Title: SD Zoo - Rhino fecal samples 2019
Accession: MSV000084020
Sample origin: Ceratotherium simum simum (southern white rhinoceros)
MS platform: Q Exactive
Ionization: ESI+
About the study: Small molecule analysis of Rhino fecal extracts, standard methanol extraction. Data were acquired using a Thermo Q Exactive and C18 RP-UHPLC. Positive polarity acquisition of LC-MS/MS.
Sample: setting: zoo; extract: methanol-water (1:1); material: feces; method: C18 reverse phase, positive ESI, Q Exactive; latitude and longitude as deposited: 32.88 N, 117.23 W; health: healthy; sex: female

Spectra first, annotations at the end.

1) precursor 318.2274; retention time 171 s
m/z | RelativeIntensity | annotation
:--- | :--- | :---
72.876 | 5 | 
84.081 | 8 | C5H10N+
101.060 | 15 | C5H9O2+
144.102 | 11 | C7H14NO2+
147.117 | 6 | C11H15+
300.216 | 25 | C16H30NO4+
305.228 | 7 | 
318.228 | 100 | precursor
2) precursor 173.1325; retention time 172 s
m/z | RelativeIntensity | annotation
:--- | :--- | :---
91.054 | 2 | C7H7+
105.070 | 3 | C8H9+
116.986 | 2 | 
117.070 | 4 | C9H9+
119.086 | 4 | C9H11+
122.019 | 4 | 
129.070 | 3 | C10H9+
131.085 | 29 | C10H11+
144.093 | 4 | C11H12+•
145.101 | 20 | C11H13+
146.060 | 2 | 
150.014 | 9 | 
158.109 | 12 | C12H14+•
173.133 | 100 | precursor
3) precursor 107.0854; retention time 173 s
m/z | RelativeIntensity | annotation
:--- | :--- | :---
65.039 | 10 | C5H5+
67.055 | 4 | 
79.054 | 49 | C6H7+
91.054 | 100 | C7H7+
92.057 | 3 | 
92.062 | 2 | 
95.049 | 8 | 
97.008 | 7 | 
105.070 | 39 | 
107.086 | 90 | precursor
4) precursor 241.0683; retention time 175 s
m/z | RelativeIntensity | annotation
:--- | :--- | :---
57.034 | 3 | 
83.010 | 4 | 
159.065 | 36 | C7H11O4+
181.047 | 100 | C7H10NaO4+
182.051 | 3 | 
241.068 | 70 | precursor
5) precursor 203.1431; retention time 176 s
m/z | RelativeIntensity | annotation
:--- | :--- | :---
59.969 | 4 | 
95.086 | 8 | C7H11+
119.085 | 61 | C9H11+
133.065 | 5 | C9H9O+
145.065 | 16 | C10H9O+
157.102 | 7 | C12H13+
159.117 | 100 | C12H15+
185.132 | 5 | C14H17+
203.143 | 44 | precursor

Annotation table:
1 (318.2274): Ion formula probably C16H32NO5+. Estimated probability 0.70.
Chance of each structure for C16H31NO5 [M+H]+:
  COC(=O)C(N)CCCCOCCCCC(=O)OC(C)(C)C 11%
  none of these 89%
2 (173.1325): Composition C13H17+; not identified further.
3 (107.0854): Composition C8H11+; not identified further.
4 (241.0683): triacetin, CC(=O)OCC(COC(C)=O)OC(C)=O; C9H14O6, [M+Na]+. No standard was run.
Chance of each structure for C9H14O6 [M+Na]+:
  triacetin, CC(=O)OCC(COC(C)=O)OC(C)=O 91%
  none of these 9%
5 (203.1431): Composition C14H19O+; not identified further.
